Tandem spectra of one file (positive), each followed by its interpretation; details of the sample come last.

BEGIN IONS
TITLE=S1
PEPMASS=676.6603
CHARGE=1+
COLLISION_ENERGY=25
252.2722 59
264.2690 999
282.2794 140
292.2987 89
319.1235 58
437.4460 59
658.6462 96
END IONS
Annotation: Level 3: Cer 18:1;O2/26:1 | C44H85NO3 | [M+H]+. Double-bond positions are not determined. tR 14.0 min.

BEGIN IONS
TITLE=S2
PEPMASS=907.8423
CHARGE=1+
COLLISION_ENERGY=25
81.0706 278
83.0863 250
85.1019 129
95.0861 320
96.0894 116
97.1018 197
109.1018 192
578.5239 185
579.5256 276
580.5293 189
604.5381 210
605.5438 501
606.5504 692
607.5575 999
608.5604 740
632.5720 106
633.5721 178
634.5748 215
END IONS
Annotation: Composition C56H111N2O6+; not identified further. Another ion of the same compound would help confirm this. tR 16.9 min.
Peaks:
- 633.5721 = C40H75NO4+•
- 606.5504 = C38H72NO4+
- 109.1018 = C8H13+
- 97.1018 = C7H13+
- 95.0861 = C7H11+
- 85.1019 = C6H13+
- 83.0863 = C6H11+
- 81.0706 = C6H9+

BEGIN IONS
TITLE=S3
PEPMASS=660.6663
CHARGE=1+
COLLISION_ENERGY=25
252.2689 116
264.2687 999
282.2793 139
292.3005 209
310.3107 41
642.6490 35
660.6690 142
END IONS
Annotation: Level 3: Cer 18:1;O2/26:0 | C44H87NO3 | [M+H-H2O]+. tR 14.9 min.
Peaks:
- 660.6690 = C44H86NO2+ (precursor)
- 292.3005 = C20H38N+

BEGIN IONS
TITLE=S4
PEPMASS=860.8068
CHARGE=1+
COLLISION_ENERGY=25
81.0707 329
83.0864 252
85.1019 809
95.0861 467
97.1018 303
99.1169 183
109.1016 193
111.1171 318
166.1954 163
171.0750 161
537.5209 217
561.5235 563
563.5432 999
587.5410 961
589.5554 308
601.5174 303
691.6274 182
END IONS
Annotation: Ion formula probably C55H106NO5+. tR 16.8 min.
Peaks:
- 691.6274 = C44H83O5+
- 587.5410 = C39H71O3+
- 563.5432 = C37H71O3+
- 111.1171 = C8H15+
- 109.1016 = C8H13+
- 99.1169 = C7H15+
- 97.1018 = C7H13+
- 95.0861 = C7H11+
- 85.1019 = C6H13+
- 83.0864 = C6H11+
- 81.0707 = C6H9+

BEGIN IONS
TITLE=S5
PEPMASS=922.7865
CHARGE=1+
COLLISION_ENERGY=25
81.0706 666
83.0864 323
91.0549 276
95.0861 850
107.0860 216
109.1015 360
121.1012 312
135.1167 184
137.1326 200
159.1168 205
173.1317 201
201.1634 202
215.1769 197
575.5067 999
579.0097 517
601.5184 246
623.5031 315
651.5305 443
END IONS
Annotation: Ion formula probably C59H104NO6+. tR 15.9 min.
Peaks:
- 575.5067 = C37H67O4+
- 159.1168 = C12H15+
- 137.1326 = C10H17+
- 135.1167 = C10H15+
- 121.1012 = C9H13+
- 109.1015 = C8H13+
- 107.0860 = C8H11+
- 95.0861 = C7H11+
- 91.0549 = C7H7+
- 83.0864 = C6H11+
- 81.0706 = C6H9+

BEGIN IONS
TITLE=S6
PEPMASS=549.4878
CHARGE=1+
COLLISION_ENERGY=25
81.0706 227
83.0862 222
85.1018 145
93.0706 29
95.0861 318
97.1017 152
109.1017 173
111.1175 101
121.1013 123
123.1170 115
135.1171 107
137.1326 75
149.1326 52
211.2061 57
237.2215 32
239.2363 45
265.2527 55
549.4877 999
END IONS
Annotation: Composition C35H65O4+; not identified further. tR 16.3 min.
Peaks:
- 549.4877 = C35H65O4+ (precursor)
- 211.2061 = C14H27O+
- 149.1326 = C11H17+
- 137.1326 = C10H17+
- 135.1171 = C10H15+
- 123.1170 = C9H15+
- 121.1013 = C9H13+
- 111.1175 = C8H15+
- 109.1017 = C8H13+
- 97.1017 = C7H13+
- 95.0861 = C7H11+
- 93.0706 = C7H9+
- 85.1018 = C6H13+
- 83.0862 = C6H11+
- 81.0706 = C6H9+

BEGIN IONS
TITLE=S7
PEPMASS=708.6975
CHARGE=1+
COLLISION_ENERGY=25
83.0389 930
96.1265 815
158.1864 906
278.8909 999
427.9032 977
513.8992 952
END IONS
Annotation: No annotation. tR 14.1 min.

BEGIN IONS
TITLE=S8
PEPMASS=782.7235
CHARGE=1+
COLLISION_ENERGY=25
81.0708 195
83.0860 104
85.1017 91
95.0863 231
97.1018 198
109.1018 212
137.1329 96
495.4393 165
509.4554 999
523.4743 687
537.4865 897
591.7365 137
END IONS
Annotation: triacylglycerol; TG 45:0; C48H92O6; [M+NH4]+. tR 16.1 min.
Peaks:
- 523.4743 = C33H63O4+
- 137.1329 = C10H17+
- 109.1018 = C8H13+
- 97.1018 = C7H13+
- 95.0863 = C7H11+
- 85.1017 = C6H13+
- 83.0860 = C6H11+
- 81.0708 = C6H9+

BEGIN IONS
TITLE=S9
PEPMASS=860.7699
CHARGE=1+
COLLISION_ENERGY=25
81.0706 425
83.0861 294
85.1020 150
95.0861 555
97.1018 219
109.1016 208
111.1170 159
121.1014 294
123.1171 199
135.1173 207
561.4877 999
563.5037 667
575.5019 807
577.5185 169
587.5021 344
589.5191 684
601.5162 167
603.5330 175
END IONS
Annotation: [M+NH4]+ of TG 51:3, C54H98O6 (rule-based lipid annotation). tR 16.2 min.
Peaks:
- 135.1173 = C10H15+
- 123.1171 = C9H15+
- 121.1014 = C9H13+
- 111.1170 = C8H15+
- 109.1016 = C8H13+
- 97.1018 = C7H13+
- 95.0861 = C7H11+
- 85.1020 = C6H13+
- 83.0861 = C6H11+
- 81.0706 = C6H9+

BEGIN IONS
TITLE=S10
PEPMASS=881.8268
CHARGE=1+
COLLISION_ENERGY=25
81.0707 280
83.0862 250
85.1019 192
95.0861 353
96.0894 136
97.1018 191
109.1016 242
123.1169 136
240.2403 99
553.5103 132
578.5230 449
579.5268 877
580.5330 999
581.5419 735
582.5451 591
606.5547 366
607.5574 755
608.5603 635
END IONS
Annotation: Composition C54H109N2O6+; not identified further. Another ion of the same compound would help confirm this. tR 16.9 min.
Peaks:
- 580.5330 = C36H70NO4+
- 123.1169 = C9H15+
- 109.1016 = C8H13+
- 97.1018 = C7H13+
- 95.0861 = C7H11+
- 85.1019 = C6H13+
- 83.0862 = C6H11+
- 81.0707 = C6H9+

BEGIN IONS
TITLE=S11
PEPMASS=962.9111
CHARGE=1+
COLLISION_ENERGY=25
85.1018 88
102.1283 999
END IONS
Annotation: Composition C61H120NO6+; not identified further. Likely class: Glycerolipids. tR 16.9 min.
Peaks:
- 85.1018 = C6H13+

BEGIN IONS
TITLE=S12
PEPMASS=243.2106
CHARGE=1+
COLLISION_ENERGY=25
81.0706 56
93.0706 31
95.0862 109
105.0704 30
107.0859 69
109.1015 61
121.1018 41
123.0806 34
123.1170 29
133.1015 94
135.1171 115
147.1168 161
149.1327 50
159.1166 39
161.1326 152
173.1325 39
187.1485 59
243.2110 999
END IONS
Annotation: Composition C18H27+; not identified further. tR 16.8 min.
Peaks:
- 243.2110 = C18H27+ (precursor)
- 187.1485 = C14H19+
- 173.1325 = C13H17+
- 161.1326 = C12H17+
- 149.1327 = C11H17+
- 147.1168 = C11H15+
- 135.1171 = C10H15+
- 133.1015 = C10H13+
- 123.1170 = C9H15+
- 121.1018 = C9H13+
- 109.1015 = C8H13+
- 107.0859 = C8H11+
- 105.0704 = C8H9+
- 95.0862 = C7H11+
- 93.0706 = C7H9+
- 81.0706 = C6H9+

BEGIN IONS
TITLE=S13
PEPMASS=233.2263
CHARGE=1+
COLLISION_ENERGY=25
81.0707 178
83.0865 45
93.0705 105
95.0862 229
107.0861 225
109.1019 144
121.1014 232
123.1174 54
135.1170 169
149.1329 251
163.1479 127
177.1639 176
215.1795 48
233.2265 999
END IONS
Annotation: Composition C17H29+; not identified further. tR 16.8 min.
Peaks:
- 233.2265 = C17H29+ (precursor)
- 177.1639 = C13H21+
- 149.1329 = C11H17+
- 135.1170 = C10H15+
- 123.1174 = C9H15+
- 121.1014 = C9H13+
- 109.1019 = C8H13+
- 107.0861 = C8H11+
- 95.0862 = C7H11+
- 93.0705 = C7H9+
- 83.0865 = C6H11+
- 81.0707 = C6H9+

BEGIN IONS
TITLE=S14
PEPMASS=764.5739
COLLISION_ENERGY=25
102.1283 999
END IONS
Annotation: No annotation. tR 16.3 min.

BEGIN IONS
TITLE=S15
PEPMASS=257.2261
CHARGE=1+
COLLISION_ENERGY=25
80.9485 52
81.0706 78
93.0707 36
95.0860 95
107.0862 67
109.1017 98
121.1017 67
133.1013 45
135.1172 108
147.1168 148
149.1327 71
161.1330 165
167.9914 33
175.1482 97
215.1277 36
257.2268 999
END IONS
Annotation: Composition C19H29+; not identified further. tR 16.8 min.
Peaks:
- 257.2268 = C19H29+ (precursor)
- 175.1482 = C13H19+
- 161.1330 = C12H17+
- 149.1327 = C11H17+
- 147.1168 = C11H15+
- 135.1172 = C10H15+
- 133.1013 = C10H13+
- 121.1017 = C9H13+
- 109.1017 = C8H13+
- 107.0862 = C8H11+
- 95.0860 = C7H11+
- 93.0707 = C7H9+
- 81.0706 = C6H9+
Structure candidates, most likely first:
- 16% Androstane-3,17-diol, CC12CCC3C(CCC4CC(O)CCC43C)C1CCC2O as [M+H-2H2O]+
- 9% CC12CCCC1C1CC=C3CC(O)CCC3(C)C1CC2 as [M+H-H2O]+
- 9% CC12CCCC=C1CCC1C2CCC2(C)C(O)CCC12 as [M+H-H2O]+
- 66% none of these

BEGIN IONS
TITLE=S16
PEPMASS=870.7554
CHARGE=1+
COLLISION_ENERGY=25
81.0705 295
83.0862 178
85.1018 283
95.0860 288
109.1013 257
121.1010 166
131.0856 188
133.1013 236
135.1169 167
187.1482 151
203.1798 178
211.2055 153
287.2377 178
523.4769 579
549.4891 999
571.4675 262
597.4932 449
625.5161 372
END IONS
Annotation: Composition C55H100NO6+; not identified further. Likely class: Glycerolipids. tR 15.9 min.
Peaks:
- 597.4932 = C39H65O4+
- 549.4891 = C35H65O4+
- 523.4769 = C36H61NO+•
- 287.2377 = C20H31O+
- 203.1798 = C15H23+
- 187.1482 = C14H19+
- 135.1169 = C10H15+
- 133.1013 = C10H13+
- 131.0856 = C10H11+
- 121.1010 = C9H13+
- 109.1013 = C8H13+
- 95.0860 = C7H11+
- 85.1018 = C6H13+
- 83.0862 = C6H11+
- 81.0705 = C6H9+

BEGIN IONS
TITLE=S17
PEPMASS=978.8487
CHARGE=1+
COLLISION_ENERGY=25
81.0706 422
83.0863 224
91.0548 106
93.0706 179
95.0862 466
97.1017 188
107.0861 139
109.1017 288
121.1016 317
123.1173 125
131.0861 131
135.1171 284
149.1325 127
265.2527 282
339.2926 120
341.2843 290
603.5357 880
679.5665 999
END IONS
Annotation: Lipid: TG 60:7 (C63H108O6, [M+NH4]+). tR 16.5 min.
Peaks:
- 149.1325 = C11H17+
- 135.1171 = C10H15+
- 131.0861 = C10H11+
- 123.1173 = C9H15+
- 121.1016 = C9H13+
- 109.1017 = C8H13+
- 107.0861 = C8H11+
- 97.1017 = C7H13+
- 95.0862 = C7H11+
- 93.0706 = C7H9+
- 91.0548 = C7H7+
- 83.0863 = C6H11+
- 81.0706 = C6H9+

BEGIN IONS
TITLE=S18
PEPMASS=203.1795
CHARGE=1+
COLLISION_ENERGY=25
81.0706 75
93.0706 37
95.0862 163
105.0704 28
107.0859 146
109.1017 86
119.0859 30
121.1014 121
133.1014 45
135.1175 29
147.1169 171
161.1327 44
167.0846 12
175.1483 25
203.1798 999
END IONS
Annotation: Composition C15H23+; not identified further. tR 16.8 min.
Peaks:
- 203.1798 = C15H23+ (precursor)
- 175.1483 = C13H19+
- 161.1327 = C12H17+
- 147.1169 = C11H15+
- 135.1175 = C10H15+
- 133.1014 = C10H13+
- 121.1014 = C9H13+
- 119.0859 = C9H11+
- 109.1017 = C8H13+
- 107.0859 = C8H11+
- 105.0704 = C8H9+
- 95.0862 = C7H11+
- 93.0706 = C7H9+
- 81.0706 = C6H9+

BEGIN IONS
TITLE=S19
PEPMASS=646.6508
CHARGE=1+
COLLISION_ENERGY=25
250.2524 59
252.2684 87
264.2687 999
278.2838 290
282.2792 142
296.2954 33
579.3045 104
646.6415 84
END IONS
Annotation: Level 3: Cer 18:1;O2/25:0 | C43H85NO3 | [M+H-H2O]+. Double-bond positions are not determined. tR 14.5 min.

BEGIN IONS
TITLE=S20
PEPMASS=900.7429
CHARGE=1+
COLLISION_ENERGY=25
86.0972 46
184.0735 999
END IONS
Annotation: phosphatidylcholine; PC 44:1; C52H102NO8P; [M+H]+. tR 14.9 min.
Peaks:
- 184.0735 = C5H15NO4P+
- 86.0972 = C5H12N+

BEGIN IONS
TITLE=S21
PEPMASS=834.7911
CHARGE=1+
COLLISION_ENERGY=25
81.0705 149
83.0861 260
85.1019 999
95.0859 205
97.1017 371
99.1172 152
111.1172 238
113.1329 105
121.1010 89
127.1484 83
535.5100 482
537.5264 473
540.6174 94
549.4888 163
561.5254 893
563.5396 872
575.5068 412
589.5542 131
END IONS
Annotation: C53H104NO5+; most likely C53H100O5 as [M+NH4]+. No structure assigned. Likely class: Glycerolipids. tR 16.8 min.
Peaks:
- 561.5254 = C37H69O3+
- 549.4888 = C35H65O4+
- 537.5264 = C35H69O3+
- 535.5100 = C35H67O3+
- 127.1484 = C9H19+
- 121.1010 = C9H13+
- 113.1329 = C8H17+
- 111.1172 = C8H15+
- 99.1172 = C7H15+
- 97.1017 = C7H13+
- 95.0859 = C7H11+
- 85.1019 = C6H13+
- 83.0861 = C6H11+
- 81.0705 = C6H9+

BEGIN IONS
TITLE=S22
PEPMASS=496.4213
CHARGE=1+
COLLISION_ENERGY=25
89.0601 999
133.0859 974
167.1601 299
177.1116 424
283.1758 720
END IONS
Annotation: C26H58NO7+; most likely C26H54O7 as [M+NH4]+. No structure assigned. Likely class: Organooxygen compounds. tR 15.3 min.
Peaks:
- 283.1758 = C12H27O7+
Structure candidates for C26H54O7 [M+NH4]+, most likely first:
- 30% 3,6,9,12,15,18-Hexaoxadotriacontan-1-ol, CCCCCCCCCCCCCCOCCOCCOCCOCCOCCOCCO
- 7% CCCCCCCCCCCCC(C)OCCOCCOCCOCCOCCOCCO (in silico)
- 63% none of these

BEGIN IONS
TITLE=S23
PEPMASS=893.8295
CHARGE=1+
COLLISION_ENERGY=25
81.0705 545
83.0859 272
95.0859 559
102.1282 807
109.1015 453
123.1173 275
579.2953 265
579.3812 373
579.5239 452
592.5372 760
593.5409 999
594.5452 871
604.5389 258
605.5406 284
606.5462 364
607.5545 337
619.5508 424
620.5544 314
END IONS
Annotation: Composition C55H109N2O6+; not identified further. Another ion of the same compound would help confirm this. tR 16.8 min.
Peaks:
- 605.5406 = C38H71NO4+•
- 123.1173 = C9H15+
- 109.1015 = C8H13+
- 102.1282 = C6H16N+
- 95.0859 = C7H11+
- 83.0859 = C6H11+
- 81.0705 = C6H9+

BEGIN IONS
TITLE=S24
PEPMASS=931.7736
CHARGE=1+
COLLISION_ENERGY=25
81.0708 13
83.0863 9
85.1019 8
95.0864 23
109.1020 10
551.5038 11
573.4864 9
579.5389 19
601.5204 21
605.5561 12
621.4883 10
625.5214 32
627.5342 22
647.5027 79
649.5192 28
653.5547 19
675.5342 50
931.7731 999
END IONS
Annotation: Ion formula probably C59H104NaO6+. tR 16.5 min.
Peaks:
- 931.7731 = C59H104NaO6+ (precursor)
- 675.5342 = C43H72NaO4+
- 653.5547 = C43H73O4+
- 649.5192 = C41H70NaO4+
- 647.5027 = C41H68NaO4+
- 627.5342 = C39H72NaO4+
- 621.4883 = C39H66NaO4+
- 579.5389 = C37H71O4+
- 573.4864 = C35H66NaO4+
- 551.5038 = C33H68NaO4+
- 109.1020 = C8H13+
- 95.0864 = C7H11+
- 85.1019 = C6H13+
- 83.0863 = C6H11+
- 81.0708 = C6H9+

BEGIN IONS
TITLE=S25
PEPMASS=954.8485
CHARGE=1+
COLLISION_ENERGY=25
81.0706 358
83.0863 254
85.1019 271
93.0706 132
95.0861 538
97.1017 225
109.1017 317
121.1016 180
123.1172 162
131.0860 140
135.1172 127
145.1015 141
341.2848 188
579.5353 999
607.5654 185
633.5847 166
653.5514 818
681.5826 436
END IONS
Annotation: [M+NH4]+ of TG 58:5, C61H108O6 (rule-based lipid annotation). tR 16.8 min.
Peaks:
- 633.5847 = C41H77O4+
- 341.2848 = C24H37O+
- 145.1015 = C11H13+
- 135.1172 = C10H15+
- 131.0860 = C10H11+
- 123.1172 = C9H15+
- 121.1016 = C9H13+
- 109.1017 = C8H13+
- 97.1017 = C7H13+
- 95.0861 = C7H11+
- 93.0706 = C7H9+
- 85.1019 = C6H13+
- 83.0863 = C6H11+
- 81.0706 = C6H9+

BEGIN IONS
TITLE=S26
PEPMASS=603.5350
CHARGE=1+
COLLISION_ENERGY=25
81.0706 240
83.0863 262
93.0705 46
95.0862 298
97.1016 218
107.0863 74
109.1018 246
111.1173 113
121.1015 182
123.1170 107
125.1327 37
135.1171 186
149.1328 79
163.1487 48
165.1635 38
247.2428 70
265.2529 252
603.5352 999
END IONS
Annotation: C39H71O4+; most likely C39H72O5 as [M+H-H2O]+. No structure assigned. Likely class: Glycerolipids. tR 16.1 min.
Peaks:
- 603.5352 = C39H71O4+ (precursor)
- 247.2428 = C18H31+
- 163.1487 = C12H19+
- 149.1328 = C11H17+
- 135.1171 = C10H15+
- 125.1327 = C9H17+
- 123.1170 = C9H15+
- 121.1015 = C9H13+
- 111.1173 = C8H15+
- 109.1018 = C8H13+
- 107.0863 = C8H11+
- 97.1016 = C7H13+
- 95.0862 = C7H11+
- 93.0705 = C7H9+
- 83.0863 = C6H11+
- 81.0706 = C6H9+

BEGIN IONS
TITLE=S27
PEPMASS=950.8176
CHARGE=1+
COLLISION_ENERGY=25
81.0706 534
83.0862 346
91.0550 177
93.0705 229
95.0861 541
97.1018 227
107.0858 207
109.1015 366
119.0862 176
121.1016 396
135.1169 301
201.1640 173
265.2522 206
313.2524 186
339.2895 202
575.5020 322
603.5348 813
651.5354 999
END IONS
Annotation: triacylglycerol; TG 58:7; C61H104O6; [M+NH4]+. tR 16.2 min.
Peaks:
- 201.1640 = C15H21+
- 135.1169 = C10H15+
- 121.1016 = C9H13+
- 119.0862 = C9H11+
- 109.1015 = C8H13+
- 107.0858 = C8H11+
- 97.1018 = C7H13+
- 95.0861 = C7H11+
- 93.0705 = C7H9+
- 91.0550 = C7H7+
- 83.0862 = C6H11+
- 81.0706 = C6H9+

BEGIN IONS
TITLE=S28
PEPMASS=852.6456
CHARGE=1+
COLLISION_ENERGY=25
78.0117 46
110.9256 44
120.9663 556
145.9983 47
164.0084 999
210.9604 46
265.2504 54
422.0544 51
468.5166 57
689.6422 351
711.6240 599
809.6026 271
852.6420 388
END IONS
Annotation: C47H92NNaO8P+; most likely C47H92NO8P as [M+Na]+. No structure assigned. tR 14.1 min.
Peaks:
- 852.6420 = C47H92NNaO8P+ (precursor)
- 468.5166 = C31H66NO+
- 164.0084 = C2H8NNaO4P+
- 145.9983 = C2H6NNaO3P+

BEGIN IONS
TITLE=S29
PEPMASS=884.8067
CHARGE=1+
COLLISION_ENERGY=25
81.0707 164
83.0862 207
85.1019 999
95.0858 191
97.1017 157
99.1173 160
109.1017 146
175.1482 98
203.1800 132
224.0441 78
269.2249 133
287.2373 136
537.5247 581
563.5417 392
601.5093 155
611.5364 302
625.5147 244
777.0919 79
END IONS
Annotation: Ion formula probably C57H106NO5+. tR 16.7 min.
Peaks:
- 601.5093 = C38H67NO4+•
- 563.5417 = C37H71O3+
- 203.1800 = C15H23+
- 175.1482 = C13H19+
- 109.1017 = C8H13+
- 99.1173 = C7H15+
- 97.1017 = C7H13+
- 95.0858 = C7H11+
- 85.1019 = C6H13+
- 83.0862 = C6H11+
- 81.0707 = C6H9+

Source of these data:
Organism: Homo sapiens
Instrument: Thermo Q Exactive Orbitrap
Run details: blank injection
Sample: genotype: control shRNA (shNC); extract: methanol-chloroform lipid extraction; medium: DMEM with 10% fetal bovine serum; method: positive ion mode; material: renal cancer cells; strain: RCC4
Title: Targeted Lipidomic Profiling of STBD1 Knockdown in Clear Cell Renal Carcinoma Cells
